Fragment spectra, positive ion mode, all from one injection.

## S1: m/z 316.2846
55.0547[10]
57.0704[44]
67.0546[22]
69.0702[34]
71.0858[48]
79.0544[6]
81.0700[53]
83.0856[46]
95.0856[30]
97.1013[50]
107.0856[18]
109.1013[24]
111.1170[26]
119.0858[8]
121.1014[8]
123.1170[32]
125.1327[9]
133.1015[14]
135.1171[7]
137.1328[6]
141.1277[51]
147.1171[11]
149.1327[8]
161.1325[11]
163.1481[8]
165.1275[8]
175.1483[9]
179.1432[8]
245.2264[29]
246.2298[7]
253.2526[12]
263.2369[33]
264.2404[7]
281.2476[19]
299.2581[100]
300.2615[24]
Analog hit: Neodihydroprotolichesterinic acid | CC1C(=O)OC(CCCCCCCCCC(C)(C)C)C1C(=O)O | [M+NH4]+ | delta -27.9949 | -CO. That gives C18H34O3 ([M+NH4]+). Treat the relationship as a lead only. RT = 6.1 min.
Fragment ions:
- m/z 299.2581 C18H35O3+ (loss of NH3)
- m/z 281.2476 C18H33O2+ (loss of H2O + NH3)
- m/z 263.2369 C18H31O+ (loss of 2 H2O + NH3)
- m/z 253.2526 C17H33O+ (loss of CH5NO2)
- m/z 245.2264 C18H29+ (loss of H9NO3)
- m/z 163.1481 C12H19+
- m/z 161.1325 C12H17+
- m/z 149.1327 C11H17+
- m/z 147.1171 C11H15+
- m/z 137.1328 C10H17+
- m/z 135.1171 C10H15+
- m/z 133.1015 C10H13+
- m/z 123.1170 C9H15+
- m/z 121.1014 C9H13+
- m/z 119.0858 C9H11+
- m/z 111.1170 C8H15+
- m/z 109.1013 C8H13+
- m/z 107.0856 C8H11+
- m/z 97.1013 C7H13+
- m/z 95.0856 C7H11+
- m/z 83.0856 C6H11+
- m/z 81.0700 C6H9+
- m/z 71.0858 C5H11+
- m/z 69.0702 C5H9+
- m/z 67.0546 C5H7+
- m/z 57.0704 C4H9+
- m/z 55.0547 C4H7+

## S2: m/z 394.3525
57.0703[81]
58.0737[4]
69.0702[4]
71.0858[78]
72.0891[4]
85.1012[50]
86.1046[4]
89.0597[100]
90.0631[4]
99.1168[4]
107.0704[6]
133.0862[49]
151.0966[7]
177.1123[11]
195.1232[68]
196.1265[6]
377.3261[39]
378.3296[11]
Ion C21H48NO5+, likely [M+NH4]+ of C21H44O5; structure open. Confidence 0.99. RT = 6.0 min.
Fragment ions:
- m/z 377.3261 C21H45O5+ (loss of NH3)
- m/z 195.1232 C8H19O5+
- m/z 151.0966 C6H15O4+
- m/z 107.0704 C4H11O3+
- m/z 85.1012 C6H13+
- m/z 71.0858 C5H11+
- m/z 69.0702 C5H9+
- m/z 57.0703 C4H9+
Candidates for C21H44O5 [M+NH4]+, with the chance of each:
- 2-[2-[2-(2-tridecoxyethoxy)ethoxy]ethoxy]ethanol, CCCCCCCCCCCCCOCCOCCOCCOCCO: 0.30
- 2-[2-[2-[2-(11-methyldodecoxy)ethoxy]ethoxy]ethoxy]ethanol, CC(C)CCCCCCCCCCOCCOCCOCCOCCO: 0.05
- other: 0.65

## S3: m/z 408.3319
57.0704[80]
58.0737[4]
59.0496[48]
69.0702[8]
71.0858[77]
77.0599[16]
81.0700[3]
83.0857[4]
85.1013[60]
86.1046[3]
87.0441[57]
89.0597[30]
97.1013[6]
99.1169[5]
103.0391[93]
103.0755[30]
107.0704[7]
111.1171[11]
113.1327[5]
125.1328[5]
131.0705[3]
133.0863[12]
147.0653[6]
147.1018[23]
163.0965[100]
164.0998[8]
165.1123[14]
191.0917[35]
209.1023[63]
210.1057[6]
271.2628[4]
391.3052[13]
Ion C21H46NO6+, likely [M+NH4]+ of C21H42O6; structure open. Likely class: Carboxylic acids and derivatives. Confidence 0.99. RT = 6.1 min.
Fragment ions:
- m/z 391.3052 C21H43O6+ (loss of NH3)
- m/z 209.1023 C8H17O6+
- m/z 191.0917 C8H15O5+
- m/z 165.1123 C7H17O4+
- m/z 163.0965 C7H15O4+
- m/z 147.1018 C7H15O3+
- m/z 147.0653 C6H11O4+
- m/z 125.1328 C9H17+
- m/z 113.1327 C8H17+
- m/z 111.1171 C8H15+
- m/z 107.0704 C4H11O3+
- m/z 103.0755 C5H11O2+
- m/z 103.0391 C4H7O3+
- m/z 99.1169 C7H15+
- m/z 97.1013 C7H13+
- m/z 87.0441 C4H7O2+
- m/z 85.1013 C6H13+
- m/z 77.0599 C3H9O2+
- m/z 71.0858 C5H11+
- m/z 69.0702 C5H9+
- m/z 59.0496 C3H7O+
- m/z 57.0704 C4H9+
Candidates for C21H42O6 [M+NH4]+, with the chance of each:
- 2-[2-[2-(2-tridecoxyethoxy)ethoxy]ethoxy]acetic acid, CCCCCCCCCCCCCOCCOCCOCCOCC(=O)O: 0.30
- other: 0.70

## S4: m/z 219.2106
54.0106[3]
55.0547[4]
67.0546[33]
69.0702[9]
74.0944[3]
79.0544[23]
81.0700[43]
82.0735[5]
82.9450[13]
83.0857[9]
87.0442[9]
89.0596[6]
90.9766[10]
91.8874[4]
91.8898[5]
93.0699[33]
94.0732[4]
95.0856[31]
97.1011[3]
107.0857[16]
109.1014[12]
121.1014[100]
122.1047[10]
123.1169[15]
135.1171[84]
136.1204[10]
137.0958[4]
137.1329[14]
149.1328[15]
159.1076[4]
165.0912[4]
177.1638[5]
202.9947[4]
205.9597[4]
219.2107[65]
Ion formula C16H27+; adduct and structure open. Confidence 1.00. RT = 6.0 min.
Fragment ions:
- m/z 219.2107 precursor
- m/z 177.1638 C13H21+ (loss of C3H6)
- m/z 149.1328 C11H17+ (loss of C5H10)
- m/z 137.1329 C10H17+ (loss of C6H10)
- m/z 135.1171 C10H15+ (loss of C6H12)
- m/z 123.1169 C9H15+ (loss of C7H12)
- m/z 121.1014 C9H13+ (loss of C7H14)
- m/z 109.1014 C8H13+
- m/z 107.0857 C8H11+
- m/z 95.0856 C7H11+
- m/z 93.0699 C7H9+
- m/z 83.0857 C6H11+
- m/z 81.0700 C6H9+
- m/z 79.0544 C6H7+
- m/z 69.0702 C5H9+
- m/z 67.0546 C5H7+
- m/z 55.0547 C4H7+

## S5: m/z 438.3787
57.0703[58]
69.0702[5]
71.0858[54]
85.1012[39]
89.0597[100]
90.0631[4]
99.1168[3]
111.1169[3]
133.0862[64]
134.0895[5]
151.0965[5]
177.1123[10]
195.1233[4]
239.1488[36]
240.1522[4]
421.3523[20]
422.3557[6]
Ion C23H52NO6+, likely [M+NH4]+ of C23H48O6; structure open. Confidence 0.99. RT = 6.0 min.
Fragment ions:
- m/z 421.3523 C23H49O6+ (loss of NH3)
- m/z 239.1488 C10H23O6+
- m/z 151.0965 C6H15O4+
- m/z 85.1012 C6H13+
- m/z 71.0858 C5H11+
- m/z 69.0702 C5H9+
- m/z 57.0703 C4H9+
Candidates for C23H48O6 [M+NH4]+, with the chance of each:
- 2-[2-[2-[2-(2-tridecoxyethoxy)ethoxy]ethoxy]ethoxy]ethanol, CCCCCCCCCCCCCOCCOCCOCCOCCOCCO: 0.30
- other: 0.70

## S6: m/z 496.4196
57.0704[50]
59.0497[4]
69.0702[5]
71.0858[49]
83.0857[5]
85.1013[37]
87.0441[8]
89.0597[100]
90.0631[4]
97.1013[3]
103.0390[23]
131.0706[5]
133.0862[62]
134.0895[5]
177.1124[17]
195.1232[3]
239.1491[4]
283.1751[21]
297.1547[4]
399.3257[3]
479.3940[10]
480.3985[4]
Ion C26H58NO7+, likely [M+NH4]+ of C26H54O7; structure open. Likely class: Organooxygen compounds. Confidence 0.99. RT = 6.2 min.
Fragment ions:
- m/z 479.3940 C26H55O7+ (loss of NH3)
- m/z 283.1751 C12H27O7+
- m/z 131.0706 C6H11O3+
- m/z 103.0390 C4H7O3+
- m/z 87.0441 C4H7O2+
- m/z 85.1013 C6H13+
- m/z 83.0857 C6H11+
- m/z 71.0858 C5H11+
- m/z 69.0702 C5H9+
- m/z 57.0704 C4H9+
Candidates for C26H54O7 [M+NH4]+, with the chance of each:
- 3,6,9,12,15,18-Hexaoxadotriacontan-1-ol, CCCCCCCCCCCCCCOCCOCCOCCOCCOCCOCCO: 0.48
- other: 0.52

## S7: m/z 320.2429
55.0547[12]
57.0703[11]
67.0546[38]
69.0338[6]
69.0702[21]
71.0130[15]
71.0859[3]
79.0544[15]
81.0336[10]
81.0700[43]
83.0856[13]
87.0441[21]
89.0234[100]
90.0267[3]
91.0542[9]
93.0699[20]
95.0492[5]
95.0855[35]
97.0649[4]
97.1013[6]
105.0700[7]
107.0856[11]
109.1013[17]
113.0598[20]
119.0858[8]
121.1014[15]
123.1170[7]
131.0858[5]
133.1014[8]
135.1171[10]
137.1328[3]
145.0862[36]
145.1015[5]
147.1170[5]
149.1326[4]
Ion C16H34NO5+, likely [M+NH4]+ of C16H30O5; structure open. Confidence 0.90. RT = 6.2 min.
Fragment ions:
- m/z 149.1326 C11H17+
- m/z 147.1170 C11H15+
- m/z 145.1015 C11H13+
- m/z 145.0862 C7H13O3+
- m/z 135.1171 C10H15+
- m/z 133.1014 C10H13+
- m/z 131.0858 C10H11+
- m/z 123.1170 C9H15+
- m/z 121.1014 C9H13+
- m/z 119.0858 C9H11+
- m/z 113.0598 C6H9O2+
- m/z 109.1013 C8H13+
- m/z 107.0856 C8H11+
- m/z 105.0700 C8H9+
- m/z 97.1013 C7H13+
- m/z 95.0855 C7H11+
- m/z 95.0492 C6H7O+
- m/z 93.0699 C7H9+
- m/z 91.0542 C7H7+
- m/z 89.0234 C3H5O3+
- m/z 87.0441 C4H7O2+
- m/z 83.0856 C6H11+
- m/z 81.0700 C6H9+
- m/z 81.0336 C5H5O+
- m/z 79.0544 C6H7+
- m/z 71.0130 C3H3O2+
- m/z 69.0702 C5H9+
- m/z 69.0338 C4H5O+
- m/z 67.0546 C5H7+
- m/z 57.0703 C4H9+
- m/z 55.0547 C4H7+

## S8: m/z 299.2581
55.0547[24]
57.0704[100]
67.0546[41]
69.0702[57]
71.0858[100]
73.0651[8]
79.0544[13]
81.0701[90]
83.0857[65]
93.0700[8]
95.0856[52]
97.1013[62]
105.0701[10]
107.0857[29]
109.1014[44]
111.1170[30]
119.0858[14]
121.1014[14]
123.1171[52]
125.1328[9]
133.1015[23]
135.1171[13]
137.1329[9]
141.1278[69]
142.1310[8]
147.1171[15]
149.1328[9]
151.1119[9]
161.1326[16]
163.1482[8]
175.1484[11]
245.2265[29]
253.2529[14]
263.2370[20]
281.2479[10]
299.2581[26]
Ion formula C18H35O3+; adduct and structure open. Likely class: Fatty Acyls. Confidence 1.00. RT = 6.1 min.
Fragment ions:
- m/z 299.2581 precursor
- m/z 281.2479 C18H33O2+ (loss of H2O)
- m/z 263.2370 C18H31O+ (loss of 2 H2O)
- m/z 253.2529 C17H33O+ (loss of CH2O2)
- m/z 245.2265 C18H29+ (loss of 3 H2O)
- m/z 163.1482 C12H19+
- m/z 161.1326 C12H17+
- m/z 151.1119 C10H15O+
- m/z 149.1328 C11H17+
- m/z 147.1171 C11H15+
- m/z 141.1278 C9H17O+
- m/z 137.1329 C10H17+
- m/z 135.1171 C10H15+
- m/z 133.1015 C10H13+
- m/z 125.1328 C9H17+
- m/z 123.1171 C9H15+
- m/z 121.1014 C9H13+
- m/z 119.0858 C9H11+
- m/z 111.1170 C8H15+
- m/z 109.1014 C8H13+
- m/z 107.0857 C8H11+
- m/z 105.0701 C8H9+
- m/z 97.1013 C7H13+
- m/z 95.0856 C7H11+
- m/z 93.0700 C7H9+
- m/z 83.0857 C6H11+
- m/z 81.0701 C6H9+
- m/z 79.0544 C6H7+
- m/z 73.0651 C4H9O+
- m/z 71.0858 C5H11+
- m/z 69.0702 C5H9+
- m/z 67.0546 C5H7+
- m/z 57.0704 C4H9+
- m/z 55.0547 C4H7+

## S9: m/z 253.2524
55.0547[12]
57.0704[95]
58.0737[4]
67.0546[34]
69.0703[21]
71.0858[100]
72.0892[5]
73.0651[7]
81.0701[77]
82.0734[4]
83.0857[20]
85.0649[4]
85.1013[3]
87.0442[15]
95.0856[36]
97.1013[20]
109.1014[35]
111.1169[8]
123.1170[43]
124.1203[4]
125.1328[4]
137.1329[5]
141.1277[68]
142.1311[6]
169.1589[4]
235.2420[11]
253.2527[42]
Ion formula C17H33O+; adduct and structure open. Confidence 1.00. RT = 6.1 min.
Fragment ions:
- m/z 253.2527 precursor
- m/z 235.2420 C17H31+ (loss of H2O)
- m/z 169.1589 C11H21O+ (loss of C6H12)
- m/z 141.1277 C9H17O+
- m/z 137.1329 C10H17+
- m/z 123.1170 C9H15+
- m/z 111.1169 C8H15+
- m/z 109.1014 C8H13+
- m/z 97.1013 C7H13+
- m/z 95.0856 C7H11+
- m/z 85.0649 C5H9O+
- m/z 83.0857 C6H11+
- m/z 81.0701 C6H9+
- m/z 73.0651 C4H9O+
- m/z 71.0858 C5H11+
- m/z 69.0703 C5H9+
- m/z 67.0546 C5H7+
- m/z 57.0704 C4H9+
- m/z 55.0547 C4H7+

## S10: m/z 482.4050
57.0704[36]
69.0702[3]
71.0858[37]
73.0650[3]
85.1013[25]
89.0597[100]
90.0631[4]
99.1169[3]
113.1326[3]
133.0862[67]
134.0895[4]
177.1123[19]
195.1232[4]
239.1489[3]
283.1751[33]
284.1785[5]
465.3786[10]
Ion C25H56NO7+, likely [M+NH4]+ of C25H52O7; structure open. Confidence 1.00. RT = 6.1 min.
Fragment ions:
- m/z 465.3786 C25H53O7+ (loss of NH3)
- m/z 283.1751 C12H27O7+
- m/z 85.1013 C6H13+
- m/z 71.0858 C5H11+
- m/z 57.0704 C4H9+
Candidates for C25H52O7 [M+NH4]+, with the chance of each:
- CCCCCCCCCCCCCOCCOCCOCCOCCOCCOCCO: 0.30
- CC(C)CCCCCCCCCCOCCOCCOCCOCCOCCOCCO: 0.11
- other: 0.59

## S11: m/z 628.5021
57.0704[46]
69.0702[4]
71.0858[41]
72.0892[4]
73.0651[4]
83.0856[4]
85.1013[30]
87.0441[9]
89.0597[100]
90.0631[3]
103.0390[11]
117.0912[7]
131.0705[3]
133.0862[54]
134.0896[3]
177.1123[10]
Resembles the [M+NH4]+ spectrum of Polidocanol (CCCCCCCCCCCCOCCOCCOCCOCCOCCOCCOCCOCCOCCO, m/z 600.4681); the precursor differs by +C2H4. Ion C32H70NO10+, neutral C32H66O10. Suggests C2H4 more (chain two carbons longer, or two methyls). The link is tentative. RT = 6.2 min.
Fragment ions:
- m/z 177.1123 C8H17O4+
- m/z 133.0862 C6H13O3+
- m/z 131.0705 C6H11O3+
- m/z 117.0912 C6H13O2+
- m/z 89.0597 C4H9O2+
- m/z 87.0441 C4H7O2+
- m/z 85.1013 C6H13+
- m/z 83.0856 C6H11+
- m/z 73.0651 C4H9O+
- m/z 71.0858 C5H11+
- m/z 69.0702 C5H9+
- m/z 57.0704 C4H9+

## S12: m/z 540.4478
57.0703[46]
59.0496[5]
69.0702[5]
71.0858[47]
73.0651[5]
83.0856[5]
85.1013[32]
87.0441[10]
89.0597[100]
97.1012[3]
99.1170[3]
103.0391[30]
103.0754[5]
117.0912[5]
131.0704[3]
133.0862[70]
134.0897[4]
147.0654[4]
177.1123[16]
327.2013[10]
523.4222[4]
Ion C28H62NO8+, likely [M+NH4]+ of C28H58O8; structure open. Confidence 0.99. RT = 6.2 min.
Fragment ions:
- m/z 523.4222 C28H59O8+ (loss of NH3)
- m/z 327.2013 C14H31O8+
- m/z 117.0912 C6H13O2+
- m/z 103.0754 C5H11O2+
- m/z 103.0391 C4H7O3+
- m/z 87.0441 C4H7O2+
- m/z 85.1013 C6H13+
- m/z 83.0856 C6H11+
- m/z 73.0651 C4H9O+
- m/z 71.0858 C5H11+
- m/z 69.0702 C5H9+
- m/z 59.0496 C3H7O+
- m/z 57.0703 C4H9+
Candidates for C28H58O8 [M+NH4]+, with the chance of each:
- CCCCCCCCCCCCCCOCCOCCOCCOCCOCCOCCOCCO: 0.48
- other: 0.52

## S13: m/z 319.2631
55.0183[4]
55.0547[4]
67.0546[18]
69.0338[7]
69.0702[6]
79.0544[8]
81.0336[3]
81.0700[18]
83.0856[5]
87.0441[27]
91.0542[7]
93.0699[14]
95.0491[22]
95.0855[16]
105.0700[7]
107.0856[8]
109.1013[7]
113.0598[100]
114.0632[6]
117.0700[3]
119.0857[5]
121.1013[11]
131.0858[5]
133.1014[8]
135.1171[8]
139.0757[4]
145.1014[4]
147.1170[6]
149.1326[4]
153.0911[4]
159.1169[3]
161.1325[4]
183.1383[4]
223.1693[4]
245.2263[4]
Ion formula C21H35O2+; adduct and structure open. Confidence 1.00. RT = 6.0 min.
Fragment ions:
- m/z 245.2263 C18H29+ (loss of C3H6O2)
- m/z 153.0911 C9H13O2+
- m/z 147.1170 C11H15+
- m/z 145.1014 C11H13+
- m/z 139.0757 C8H11O2+
- m/z 135.1171 C10H15+
- m/z 133.1014 C10H13+
- m/z 131.0858 C10H11+
- m/z 121.1013 C9H13+
- m/z 119.0857 C9H11+
- m/z 113.0598 C6H9O2+
- m/z 109.1013 C8H13+
- m/z 107.0856 C8H11+
- m/z 105.0700 C8H9+
- m/z 95.0855 C7H11+
- m/z 95.0491 C6H7O+
- m/z 93.0699 C7H9+
- m/z 91.0542 C7H7+
- m/z 87.0441 C4H7O2+
- m/z 83.0856 C6H11+
- m/z 81.0700 C6H9+
- m/z 79.0544 C6H7+
- m/z 69.0702 C5H9+
- m/z 69.0338 C4H5O+
- m/z 67.0546 C5H7+
- m/z 55.0547 C4H7+

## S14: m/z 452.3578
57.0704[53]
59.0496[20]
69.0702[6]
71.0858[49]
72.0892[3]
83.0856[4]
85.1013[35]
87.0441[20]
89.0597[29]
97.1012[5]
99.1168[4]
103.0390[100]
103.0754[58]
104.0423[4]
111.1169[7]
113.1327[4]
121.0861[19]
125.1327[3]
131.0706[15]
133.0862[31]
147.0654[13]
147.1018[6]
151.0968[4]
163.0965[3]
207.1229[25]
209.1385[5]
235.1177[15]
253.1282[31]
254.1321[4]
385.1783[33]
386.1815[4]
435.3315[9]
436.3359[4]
Ion C23H50NO7+, likely [M+NH4]+ of C23H46O7; structure open. Confidence 0.98. RT = 6.1 min.
Fragment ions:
- m/z 435.3315 C23H47O7+ (loss of NH3)
- m/z 253.1282 C10H21O7+
- m/z 235.1177 C10H19O6+
- m/z 209.1385 C9H21O5+
- m/z 207.1229 C9H19O5+
- m/z 147.1018 C7H15O3+
- m/z 147.0654 C6H11O4+
- m/z 133.0862 C6H13O3+
- m/z 131.0706 C6H11O3+
- m/z 121.0861 C5H13O3+
- m/z 111.1169 C8H15+
- m/z 103.0754 C5H11O2+
- m/z 103.0390 C4H7O3+
- m/z 97.1012 C7H13+
- m/z 89.0597 C4H9O2+
- m/z 87.0441 C4H7O2+
- m/z 85.1013 C6H13+
- m/z 83.0856 C6H11+
- m/z 71.0858 C5H11+
- m/z 69.0702 C5H9+
- m/z 59.0496 C3H7O+
- m/z 57.0704 C4H9+
Candidates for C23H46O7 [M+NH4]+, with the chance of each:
- CCCCCCCCCCCCCOCCOCCOCCOCCOCC(=O)O: 0.30
- CCCCCCCCCCCCCOC(=O)COCCOCCOCCOCCO: 0.18
- other: 0.52

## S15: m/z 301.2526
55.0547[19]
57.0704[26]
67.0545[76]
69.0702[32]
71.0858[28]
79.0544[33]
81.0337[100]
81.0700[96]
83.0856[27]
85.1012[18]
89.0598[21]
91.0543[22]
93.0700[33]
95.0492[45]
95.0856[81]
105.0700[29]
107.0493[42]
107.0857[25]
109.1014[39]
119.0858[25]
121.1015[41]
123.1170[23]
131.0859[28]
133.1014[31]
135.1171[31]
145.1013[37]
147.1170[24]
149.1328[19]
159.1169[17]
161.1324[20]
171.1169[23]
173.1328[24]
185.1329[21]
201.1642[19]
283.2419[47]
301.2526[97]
Ion formula C21H33O+; adduct and structure open. Confidence 0.99. RT = 6.0 min.
Fragment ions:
- m/z 301.2526 precursor
- m/z 283.2419 C21H31+ (loss of H2O)
- m/z 201.1642 C15H21+
- m/z 185.1329 C14H17+
- m/z 173.1328 C13H17+
- m/z 171.1169 C13H15+
- m/z 161.1324 C12H17+
- m/z 159.1169 C12H15+
- m/z 149.1328 C11H17+
- m/z 147.1170 C11H15+
- m/z 145.1013 C11H13+
- m/z 135.1171 C10H15+
- m/z 133.1014 C10H13+
- m/z 131.0859 C10H11+
- m/z 123.1170 C9H15+
- m/z 121.1015 C9H13+
- m/z 119.0858 C9H11+
- m/z 109.1014 C8H13+
- m/z 107.0857 C8H11+
- m/z 107.0493 C7H7O+
- m/z 105.0700 C8H9+
- m/z 95.0856 C7H11+
- m/z 95.0492 C6H7O+
- m/z 93.0700 C7H9+
- m/z 91.0543 C7H7+
- m/z 85.1012 C6H13+
- m/z 83.0856 C6H11+
- m/z 81.0700 C6H9+
- m/z 81.0337 C5H5O+
- m/z 79.0544 C6H7+
- m/z 71.0858 C5H11+
- m/z 69.0702 C5H9+
- m/z 67.0545 C5H7+
- m/z 57.0704 C4H9+
- m/z 55.0547 C4H7+
Candidates, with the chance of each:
- 2-[(1E,8Z,11Z)-heptadeca-1,8,11-trienyl]furan, CCCCCC=CCC=CCCCCCC=Cc1ccco1 as [M+H]+: 0.44
- 1,4-Epoxy-16-hydroxyheneicos-1,3,12,14-tetraene, CCCCCC(O)C=CC=CCCCCCCCc1ccco1 as [M+H-H2O]+: 0.09
- other: 0.47

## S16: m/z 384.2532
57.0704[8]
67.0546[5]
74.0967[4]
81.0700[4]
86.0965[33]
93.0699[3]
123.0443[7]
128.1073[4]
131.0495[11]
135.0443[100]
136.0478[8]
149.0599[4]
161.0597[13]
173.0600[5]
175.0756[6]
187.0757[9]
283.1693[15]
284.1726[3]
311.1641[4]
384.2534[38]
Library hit: guineensine; C24H33NO3; [M+H]+; CC(C)CNC(=O)C=CC=CCCCCCCC=Cc1ccc2c(c1)OCO2. Chain, branch and double-bond positions are not determined. RT = 6.2 min.
Fragment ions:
- m/z 384.2534 precursor
- m/z 311.1641 C20H23O3+ (loss of C4H11N)
- m/z 283.1693 C19H23O2+
- m/z 187.0757 C12H11O2+
- m/z 175.0756 C11H11O2+
- m/z 173.0600 C11H9O2+
- m/z 161.0597 C10H9O2+
- m/z 149.0599 C9H9O2+
- m/z 135.0443 C8H7O2+
- m/z 131.0495 C9H7O+
- m/z 128.1073 C7H14NO+
- m/z 123.0443 C7H7O2+
- m/z 86.0965 C5H12N+
- m/z 81.0700 C6H9+
- m/z 74.0967 C4H12N+
- m/z 67.0546 C5H7+
- m/z 57.0704 C4H9+

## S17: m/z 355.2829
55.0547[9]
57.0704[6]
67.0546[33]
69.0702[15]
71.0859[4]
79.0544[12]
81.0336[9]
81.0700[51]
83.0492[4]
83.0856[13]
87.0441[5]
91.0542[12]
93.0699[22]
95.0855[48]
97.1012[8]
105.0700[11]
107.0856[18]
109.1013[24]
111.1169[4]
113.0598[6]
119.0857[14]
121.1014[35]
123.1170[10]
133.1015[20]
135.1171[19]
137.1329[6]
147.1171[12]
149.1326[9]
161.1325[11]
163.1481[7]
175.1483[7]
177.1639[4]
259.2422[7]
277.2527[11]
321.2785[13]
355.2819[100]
C21H38O4, [M+H]+: MG 18:2 or an isomer (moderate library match). RT = 6.2 min.
Fragment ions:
- m/z 355.2819 precursor
- m/z 163.1481 C12H19+
- m/z 161.1325 C12H17+
- m/z 149.1326 C11H17+
- m/z 147.1171 C11H15+
- m/z 135.1171 C10H15+
- m/z 133.1015 C10H13+
- m/z 123.1170 C9H15+
- m/z 121.1014 C9H13+
- m/z 119.0857 C9H11+
- m/z 109.1013 C8H13+
- m/z 107.0856 C8H11+
- m/z 105.0700 C8H9+
- m/z 97.1012 C7H13+
- m/z 95.0855 C7H11+
- m/z 93.0699 C7H9+
- m/z 91.0542 C7H7+
- m/z 83.0856 C6H11+
- m/z 81.0700 C6H9+
- m/z 79.0544 C6H7+
- m/z 71.0859 C5H11+
- m/z 69.0702 C5H9+
- m/z 67.0546 C5H7+
- m/z 57.0704 C4H9+
- m/z 55.0547 C4H7+

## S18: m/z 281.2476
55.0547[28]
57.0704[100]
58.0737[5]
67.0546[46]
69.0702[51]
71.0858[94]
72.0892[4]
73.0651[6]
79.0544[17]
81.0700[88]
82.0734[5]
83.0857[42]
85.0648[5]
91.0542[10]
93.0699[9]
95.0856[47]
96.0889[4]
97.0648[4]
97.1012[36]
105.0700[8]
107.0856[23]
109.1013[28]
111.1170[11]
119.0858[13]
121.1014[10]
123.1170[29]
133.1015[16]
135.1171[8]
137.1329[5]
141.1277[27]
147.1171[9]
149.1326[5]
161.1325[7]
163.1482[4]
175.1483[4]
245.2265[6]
Ion formula C18H33O2+; adduct and structure open. Likely class: Fatty Acyls. Confidence 1.00. RT = 6.1 min.
Fragment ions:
- m/z 245.2265 C18H29+ (loss of 2 H2O)
- m/z 163.1482 C12H19+
- m/z 149.1326 C11H17+
- m/z 147.1171 C11H15+
- m/z 141.1277 C9H17O+
- m/z 137.1329 C10H17+
- m/z 135.1171 C10H15+
- m/z 133.1015 C10H13+
- m/z 123.1170 C9H15+
- m/z 121.1014 C9H13+
- m/z 119.0858 C9H11+
- m/z 111.1170 C8H15+
- m/z 109.1013 C8H13+
- m/z 107.0856 C8H11+
- m/z 105.0700 C8H9+
- m/z 97.1012 C7H13+
- m/z 97.0648 C6H9O+
- m/z 95.0856 C7H11+
- m/z 93.0699 C7H9+
- m/z 91.0542 C7H7+
- m/z 85.0648 C5H9O+
- m/z 83.0857 C6H11+
- m/z 81.0700 C6H9+
- m/z 79.0544 C6H7+
- m/z 73.0651 C4H9O+
- m/z 71.0858 C5H11+
- m/z 69.0702 C5H9+
- m/z 67.0546 C5H7+
- m/z 57.0704 C4H9+
- m/z 55.0547 C4H7+

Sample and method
Organism: Homo sapiens
Instrument: Q Exactive
Study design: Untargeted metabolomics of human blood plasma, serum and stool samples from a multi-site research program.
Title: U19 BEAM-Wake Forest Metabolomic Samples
Keywords: Serum, Plasma, Fecal
MassIVE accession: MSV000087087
